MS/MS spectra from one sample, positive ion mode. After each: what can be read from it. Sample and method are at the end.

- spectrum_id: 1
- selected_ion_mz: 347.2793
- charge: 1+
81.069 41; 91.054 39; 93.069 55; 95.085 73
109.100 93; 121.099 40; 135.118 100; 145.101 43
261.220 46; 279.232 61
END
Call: C19H39O5+; most likely C19H38O5 as [M+H]+. No structure assigned. Estimated probability 0.94. tR 5.4 min.
Assigned peaks: 81.069 = C6H9+; 91.054 = C7H7+; 93.069 = C7H9+; 95.085 = C7H11+; 135.118 = C10H15+; 145.101 = C11H13+; 261.220 = C18H29O+; 279.232 = C18H31O2+
Ranked candidates for C19H38O5 [M+H]+: methyl 9,10,18-trihydroxyoctadecanoate, COC(=O)CCCCCCCC(O)C(O)CCCCCCCCO: 4%; 9,18-dihydroxy-10-methoxyoctadecanoic acid, COC(CCCCCCCCO)C(O)CCCCCCCC(=O)O: 4%; 10,18-dihydroxy-9-methoxyoctadecanoic acid, COC(CCCCCCCC(=O)O)C(O)CCCCCCCCO: 4%; something else: 88%

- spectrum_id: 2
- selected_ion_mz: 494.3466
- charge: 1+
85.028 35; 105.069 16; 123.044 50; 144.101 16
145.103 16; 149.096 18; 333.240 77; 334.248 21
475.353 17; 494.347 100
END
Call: acylcarnitine; CAR 21:4;O2; C28H47NO6; [M+H]+. Only the carbons, unsaturation and extra oxygens of the chain are known. tR 5.6 min.
Assigned peaks: 85.028 = C4H5O2+; 105.069 = C8H9+; 123.044 = C7H7O2+; 144.101 = C7H14NO2+; 149.096 = C10H13O+; 333.240 = C21H33O3+; 334.248 = C21H34O3+•; 494.347 = C28H48NO6+ precursor

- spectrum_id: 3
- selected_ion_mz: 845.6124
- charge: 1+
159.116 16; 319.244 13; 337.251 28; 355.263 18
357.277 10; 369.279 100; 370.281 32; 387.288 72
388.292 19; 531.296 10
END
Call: Composition C50H85O10+; not identified further. Estimated probability 0.99. tR 5.6 min.
Assigned peaks: 159.116 = C12H15+; 337.251 = C24H33O+; 355.263 = C24H35O2+; 357.277 = C24H37O2+; 369.279 = C25H37O2+; 387.288 = C25H39O3+; 531.296 = C30H43O8+
Ranked candidates for C25H42O5 [2M+H]+: Cholic Acid, Methyl Ester, COC(=O)CCC(C)C1CCC2C3C(O)CC4CC(O)CCC4(C)C3CC(O)C12C: 30%; COC(=O)CCC(C)C1CC(O)C2C3C(O)CC4CC(O)CCC4(C)C3CCC12C: 4%; COC(=O)CCC(C)C1CCC2C3CCC4(O)CC(O)CCC4(C)C3CC(O)C12C: 3%; something else: 63%

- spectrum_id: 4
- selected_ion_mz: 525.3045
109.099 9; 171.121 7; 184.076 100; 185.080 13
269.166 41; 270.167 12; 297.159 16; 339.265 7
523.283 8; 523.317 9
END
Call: Unassigned. tR 6.0 min.

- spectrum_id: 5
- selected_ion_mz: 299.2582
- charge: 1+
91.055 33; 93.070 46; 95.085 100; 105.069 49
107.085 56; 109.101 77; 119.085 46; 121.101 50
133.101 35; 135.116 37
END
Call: Composition C18H35O3+; not identified further. Likely class: Fatty Acyls. Estimated probability 1.00. tR 6.7 min.
Assigned peaks: 91.055 = C7H7+; 93.070 = C7H9+; 95.085 = C7H11+; 105.069 = C8H9+; 107.085 = C8H11+; 109.101 = C8H13+; 119.085 = C9H11+; 121.101 = C9H13+; 133.101 = C10H13+; 135.116 = C10H15+

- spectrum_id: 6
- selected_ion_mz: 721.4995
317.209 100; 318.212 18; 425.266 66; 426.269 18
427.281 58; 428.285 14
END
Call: No annotation. tR 6.8 min.

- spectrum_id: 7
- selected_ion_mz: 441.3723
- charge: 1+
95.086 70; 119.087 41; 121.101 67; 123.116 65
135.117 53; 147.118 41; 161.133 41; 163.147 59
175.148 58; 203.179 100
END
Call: Composition C30H49O2+; not identified further. Estimated probability 1.00. tR 7.3 min.
Assigned peaks: 95.086 = C7H11+; 121.101 = C9H13+; 123.116 = C9H15+; 135.117 = C10H15+; 147.118 = C11H15+; 161.133 = C12H17+; 163.147 = C12H19+; 175.148 = C13H19+; 203.179 = C15H23+

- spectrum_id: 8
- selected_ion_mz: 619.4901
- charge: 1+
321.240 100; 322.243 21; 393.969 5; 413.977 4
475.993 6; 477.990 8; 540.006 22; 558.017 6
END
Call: Composition C36H68NaO6+; not identified further. Estimated probability 0.90. tR 7.4 min.

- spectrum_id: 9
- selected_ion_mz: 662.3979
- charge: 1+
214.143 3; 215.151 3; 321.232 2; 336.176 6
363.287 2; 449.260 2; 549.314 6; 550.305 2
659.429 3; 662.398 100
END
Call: [M+Na]+ of C33H57N3O9: Enniatin B, CC(C)C1OC(=O)C(C(C)C)N(C)C(=O)C(C(C)C)OC(=O)C(C(C)C)N(C)C(=O)C(C(C)C)OC(=O)C(C(C)C)N(C)C1=O, or an isomer much like it. Estimated probability 0.91. tR 7.4 min.
Assigned peaks: 214.143 = C11H20NO3+; 215.151 = C12H20N2Na+; 321.232 = C22H29N2+; 550.305 = C26H45N3NaO8+; 662.398 = C33H57N3NaO9+ precursor
Ranked candidates for C33H57N3O9 [M+Na]+: Enniatin B, CC(C)C1OC(=O)C(C(C)C)N(C)C(=O)C(C(C)C)OC(=O)C(C(C)C)N(C)C(=O)C(C(C)C)OC(=O)C(C(C)C)N(C)C1=O: 38%; CCC(C)C1OC(=O)C(C(C)C)N(C)C(=O)C(C(C)C)OC(=O)C(C(C)C)N(C)C(=O)C(C(C)C)OC(=O)C(C(C)C)NC1=O: 6%; CCC(C)C1OC(=O)C(C(C)C)N(C)C(=O)C(C(C)C)OC(=O)C(C(C)C)NC(=O)C(C(C)C)OC(=O)C(C(C)C)N(C)C1=O: 6%; CCC(C)C1C(=O)OC(C(C)C)C(=O)N(C)C(CC)C(=O)OC(C(C)C)C(=O)N(C)C(C(C)C)C(=O)OC(C(C)C)C(=O)N1C (in silico): 4%; CCC1C(=O)OC(C(C)C)C(=O)N(C)C(C(C)C)C(=O)OC(C(C)C)C(=O)N(C)C(CC(C)C)C(=O)OC(C(C)C)C(=O)N1C (in silico): 3%; something else: 43%

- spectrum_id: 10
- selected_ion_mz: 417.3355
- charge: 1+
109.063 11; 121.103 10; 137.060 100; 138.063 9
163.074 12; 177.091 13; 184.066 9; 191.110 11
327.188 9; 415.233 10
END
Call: Composition C27H45O3+; not identified further. Estimated probability 0.97. tR 7.5 min.
Assigned peaks: 109.063 = C7H9O+; 137.060 = C8H9O2+; 177.091 = C11H13O2+

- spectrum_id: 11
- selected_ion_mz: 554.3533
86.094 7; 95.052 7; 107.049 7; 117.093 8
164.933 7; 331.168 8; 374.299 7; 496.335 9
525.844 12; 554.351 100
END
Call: No annotation. tR 7.6 min.

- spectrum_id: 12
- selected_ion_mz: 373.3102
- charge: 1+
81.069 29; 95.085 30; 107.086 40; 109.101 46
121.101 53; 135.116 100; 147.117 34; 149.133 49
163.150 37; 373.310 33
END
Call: Composition C25H41O2+; not identified further. Estimated probability 1.00. tR 8.1 min.
Assigned peaks: 81.069 = C6H9+; 95.085 = C7H11+; 107.086 = C8H11+; 109.101 = C8H13+; 121.101 = C9H13+; 135.116 = C10H15+; 147.117 = C11H15+; 149.133 = C11H17+; 373.310 = C25H41O2+ precursor
Ranked candidates: COC(=O)CCC(C)C1CCC2C3CCC4CC(O)CCC4(C)C3CCC12C as [M+H-H2O]+: 38%; COC(=O)CCC(C)C1CCC2C3CCC4CCCCC4(C)C3=CCC12C as [M+H]+: 7%; COC(=O)CCC(C)C1CCC2C3CCC4CCC(O)CC4(C)C3CCC12C as [M+H-H2O]+: 3%; CC(CCC(=O)OCO)C1CCC2C3CCC4CCCCC4(C)C3CCC12C as [M+H-H2O]+: 3%; COC(=O)CCC(C)C1CCC2C3CCC4(O)CCCCC4(C)C3CCC12C as [M+H-H2O]+: 3%; something else: 46%

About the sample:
Organism: Mus musculus
MS platform: maXis
Run details: material: feces; treatment: drinking water only (control); method: C18 reverse phase, positive ESI LC-MS/MS; time: day of treatment: d3; treatment stage: Treatment
